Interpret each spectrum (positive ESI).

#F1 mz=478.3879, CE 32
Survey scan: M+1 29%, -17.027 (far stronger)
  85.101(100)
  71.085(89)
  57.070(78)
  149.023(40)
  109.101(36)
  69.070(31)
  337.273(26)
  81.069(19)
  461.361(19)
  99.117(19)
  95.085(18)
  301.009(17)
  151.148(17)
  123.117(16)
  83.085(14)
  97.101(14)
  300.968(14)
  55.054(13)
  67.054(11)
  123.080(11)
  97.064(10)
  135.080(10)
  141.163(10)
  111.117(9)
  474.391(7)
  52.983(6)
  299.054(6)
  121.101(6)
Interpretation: Best ion formula, uncertain: C29H52NO4+. Estimated probability 0.85. RT = 8.1 min.
Fragment ions: 55.054 C4H7+ | 57.070 C4H9+ | 67.054 C5H7+ | 69.070 C5H9+ | 71.085 C5H11+ | 81.069 C6H9+ | 83.085 C6H11+ | 85.101 C6H13+ | 95.085 C7H11+ | 97.064 C6H9O+ | 97.101 C7H13+ | 99.117 C7H15+ | 109.101 C8H13+ | 111.117 C8H15+ | 135.080 C9H11O+ | 141.163 C10H21+ | 149.023 C8H5O3+ | 151.148 C11H19+ | 337.273 C21H37O3+ (loss of C8H15NO) | 461.361 C29H49O4+ (loss of NH3)

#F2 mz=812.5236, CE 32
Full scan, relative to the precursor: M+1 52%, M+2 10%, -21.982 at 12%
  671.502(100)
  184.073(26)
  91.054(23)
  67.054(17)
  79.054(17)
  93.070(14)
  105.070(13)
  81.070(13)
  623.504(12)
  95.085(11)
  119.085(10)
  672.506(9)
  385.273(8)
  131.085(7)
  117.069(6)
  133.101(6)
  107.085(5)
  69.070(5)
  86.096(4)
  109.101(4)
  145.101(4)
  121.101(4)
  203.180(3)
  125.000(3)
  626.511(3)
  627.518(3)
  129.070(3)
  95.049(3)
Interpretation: Composition C47H75NO8P+; not identified further. Class: Glycerophospholipids. Estimated probability 1.00. RT = 8.1 min.
Fragment ions: 67.054 C5H7+ | 69.070 C5H9+ | 79.054 C6H7+ | 81.070 C6H9+ | 86.096 C5H12N+ | 91.054 C7H7+ | 93.070 C7H9+ | 95.085 C7H11+ | 105.070 C8H9+ | 107.085 C8H11+ | 109.101 C8H13+ | 117.069 C9H9+ | 119.085 C9H11+ | 131.085 C10H11+ | 133.101 C10H13+ | 184.073 C5H15NO4P+ | 385.273 C25H37O3+ | 671.502 C45H67O4+ (loss of C2H8NO4P)

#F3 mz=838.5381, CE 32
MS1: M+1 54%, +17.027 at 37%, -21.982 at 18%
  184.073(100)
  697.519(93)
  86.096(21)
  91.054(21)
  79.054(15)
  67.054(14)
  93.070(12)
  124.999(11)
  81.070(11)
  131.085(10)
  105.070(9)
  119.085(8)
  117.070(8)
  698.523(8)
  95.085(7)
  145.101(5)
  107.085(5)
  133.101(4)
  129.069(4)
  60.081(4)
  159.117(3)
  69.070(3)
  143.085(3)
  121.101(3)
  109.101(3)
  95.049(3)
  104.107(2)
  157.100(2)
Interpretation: Composition C49H77NO8P+; not identified further. Class: Glycerophospholipids. Estimated probability 0.92. RT = 8.1 min.
Fragment ions: 67.054 C5H7+ | 79.054 C6H7+ | 81.070 C6H9+ | 86.096 C5H12N+ | 91.054 C7H7+ | 93.070 C7H9+ | 95.085 C7H11+ | 105.070 C8H9+ | 107.085 C8H11+ | 117.070 C9H9+ | 119.085 C9H11+ | 124.999 C2H6O4P+ | 131.085 C10H11+ | 133.101 C10H13+ | 145.101 C11H13+ | 184.073 C5H15NO4P+ | 697.519 C47H69O4+ (loss of C2H8NO4P)

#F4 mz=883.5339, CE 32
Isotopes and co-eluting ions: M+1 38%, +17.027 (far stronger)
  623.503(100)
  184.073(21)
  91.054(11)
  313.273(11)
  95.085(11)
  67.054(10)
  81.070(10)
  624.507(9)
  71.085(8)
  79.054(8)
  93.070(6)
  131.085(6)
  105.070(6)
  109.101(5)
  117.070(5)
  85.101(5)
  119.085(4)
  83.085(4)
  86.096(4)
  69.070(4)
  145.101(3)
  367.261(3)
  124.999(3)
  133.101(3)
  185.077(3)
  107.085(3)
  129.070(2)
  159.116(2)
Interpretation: C47H80O13P+; most likely C47H79O13P as [M+H]+. No structure assigned. Class: Glycerophospholipids. Estimated probability 0.95. RT = 8.1 min.
Fragment ions: 67.054 C5H7+ | 71.085 C5H11+ | 79.054 C6H7+ | 81.070 C6H9+ | 83.085 C6H11+ | 85.101 C6H13+ | 91.054 C7H7+ | 93.070 C7H9+ | 95.085 C7H11+ | 105.070 C8H9+ | 109.101 C8H13+ | 117.070 C9H9+ | 119.085 C9H11+ | 131.085 C10H11+ | 184.073 C9H12O4+• | 313.273 C19H37O3+

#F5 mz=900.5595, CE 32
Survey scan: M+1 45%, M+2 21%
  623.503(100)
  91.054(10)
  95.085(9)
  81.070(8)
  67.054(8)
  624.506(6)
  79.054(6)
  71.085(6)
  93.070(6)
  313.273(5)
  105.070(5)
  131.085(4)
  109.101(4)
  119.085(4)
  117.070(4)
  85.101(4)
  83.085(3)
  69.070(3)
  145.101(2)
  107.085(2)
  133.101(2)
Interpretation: Level 3: PI 38:6 | C47H79O13P | [M+NH4]+. RT = 8.0 min.
Fragment ions: 67.054 C5H7+ | 71.085 C5H11+ | 79.054 C6H7+ | 81.070 C6H9+ | 91.054 C7H7+ | 93.070 C7H9+ | 95.085 C7H11+ | 105.070 C8H9+ | 109.101 C8H13+ | 131.085 C10H11+ | 313.273 C19H37O3+

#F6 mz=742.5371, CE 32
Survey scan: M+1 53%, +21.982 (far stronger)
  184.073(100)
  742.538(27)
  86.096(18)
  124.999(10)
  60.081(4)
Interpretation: Composition C41H77NO8P+; not identified further. Class: Glycerophospholipids. Estimated probability 1.00. RT = 8.1 min.
Fragment ions: 86.096 C5H12N+ | 124.999 C2H6O4P+ | 184.073 C5H15NO4P+ | 742.538 C41H77NO8P+ precursor

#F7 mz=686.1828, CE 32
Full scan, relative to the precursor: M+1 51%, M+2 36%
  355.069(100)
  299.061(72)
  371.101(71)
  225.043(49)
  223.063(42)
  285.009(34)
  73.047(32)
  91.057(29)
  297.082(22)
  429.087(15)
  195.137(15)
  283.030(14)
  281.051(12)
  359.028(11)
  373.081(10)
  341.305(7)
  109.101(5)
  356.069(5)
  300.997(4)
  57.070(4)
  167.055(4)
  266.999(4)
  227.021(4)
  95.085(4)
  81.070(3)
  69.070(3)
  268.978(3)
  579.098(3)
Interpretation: No confident match or formula. RT = 8.0 min

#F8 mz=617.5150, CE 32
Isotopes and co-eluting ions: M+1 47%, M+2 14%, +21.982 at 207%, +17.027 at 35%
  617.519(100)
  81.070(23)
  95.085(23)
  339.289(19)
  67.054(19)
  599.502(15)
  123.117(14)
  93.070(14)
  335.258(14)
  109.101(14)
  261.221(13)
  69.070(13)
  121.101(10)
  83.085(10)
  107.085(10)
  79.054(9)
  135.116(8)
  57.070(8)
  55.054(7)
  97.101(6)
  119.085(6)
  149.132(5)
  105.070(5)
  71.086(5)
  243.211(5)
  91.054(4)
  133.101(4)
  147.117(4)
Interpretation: Level 3: related to DG 36:2, with -H4 (-4.0313 Da). Ion C39H69O5+, neutral C39H68O5. Suggests four fewer hydrogens (two more double bonds or rings). The link is tentative. RT = 8.0 min.
Fragment ions: 55.054 C4H7+ | 57.070 C4H9+ | 67.054 C5H7+ | 69.070 C5H9+ | 71.086 C5H11+ | 79.054 C6H7+ | 81.070 C6H9+ | 83.085 C6H11+ | 91.054 C7H7+ | 93.070 C7H9+ | 95.085 C7H11+ | 97.101 C7H13+ | 105.070 C8H9+ | 107.085 C8H11+ | 109.101 C8H13+ | 119.085 C9H11+ | 133.101 C10H13+ | 135.116 C10H15+ | 147.117 C11H15+ | 149.132 C11H17+ | 617.519 C39H69O5+ precursor

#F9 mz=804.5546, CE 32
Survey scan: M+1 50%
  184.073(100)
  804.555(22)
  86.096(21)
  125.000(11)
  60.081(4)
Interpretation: Level 3: PC 38:7 | C46H78NO8P | [M+H]+. RT = 8.0 min.
Fragment ions: 60.081 C3H10N+ | 86.096 C5H12N+ | 125.000 C2H6O4P+ | 184.073 C5H15NO4P+ | 804.555 C46H79NO8P+ precursor

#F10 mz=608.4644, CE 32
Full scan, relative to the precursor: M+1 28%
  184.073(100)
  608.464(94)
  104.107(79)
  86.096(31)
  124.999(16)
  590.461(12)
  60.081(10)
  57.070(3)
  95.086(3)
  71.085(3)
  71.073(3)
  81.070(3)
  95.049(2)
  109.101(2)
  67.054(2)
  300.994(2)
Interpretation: Level 3: LPC 24:0 | C32H66NO7P | [M+H]+. RT = 8.0 min.
Fragment ions: 60.081 C3H10N+ | 86.096 C5H12N+ | 104.107 C5H14NO+ | 124.999 C2H6O4P+ | 184.073 C5H15NO4P+ | 608.464 C32H67NO7P+ precursor

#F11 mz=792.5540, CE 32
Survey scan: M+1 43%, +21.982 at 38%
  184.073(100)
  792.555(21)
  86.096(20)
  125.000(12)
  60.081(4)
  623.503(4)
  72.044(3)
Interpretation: Composition C45H79NO8P+; not identified further. Class: Glycerophospholipids. Estimated probability 0.99. RT = 8.1 min.
Fragment ions: 60.081 C3H10N+ | 86.096 C5H12N+ | 125.000 C2H6O4P+ | 184.073 C5H15NO4P+ | 792.555 C45H79NO8P+ precursor

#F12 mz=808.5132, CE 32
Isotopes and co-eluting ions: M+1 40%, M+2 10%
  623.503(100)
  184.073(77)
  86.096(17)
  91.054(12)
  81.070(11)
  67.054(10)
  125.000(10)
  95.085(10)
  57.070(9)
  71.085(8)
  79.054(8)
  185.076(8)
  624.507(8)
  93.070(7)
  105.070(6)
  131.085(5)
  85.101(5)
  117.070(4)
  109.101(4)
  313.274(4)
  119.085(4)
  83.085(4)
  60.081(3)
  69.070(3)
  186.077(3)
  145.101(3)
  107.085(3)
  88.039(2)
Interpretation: Fragments are those of a phosphatidylserine. Mass fits PS 38:6, C44H74NO10P, as [M+H]+. RT = 8.1 min.
Fragment ions: 57.070 C4H9+ | 67.054 C5H7+ | 71.085 C5H11+ | 79.054 C6H7+ | 81.070 C6H9+ | 85.101 C6H13+ | 91.054 C7H7+ | 93.070 C7H9+ | 95.085 C7H11+ | 105.070 C8H9+ | 109.101 C8H13+ | 117.070 C9H9+ | 119.085 C9H11+ | 131.085 C10H11+ | 313.274 C19H37O3+

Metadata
Organism: Mus musculus
Acquired on: Thermo Q Exactive HF hybrid Orbitrap
Material: liver
Medium: standard chow diet
Title: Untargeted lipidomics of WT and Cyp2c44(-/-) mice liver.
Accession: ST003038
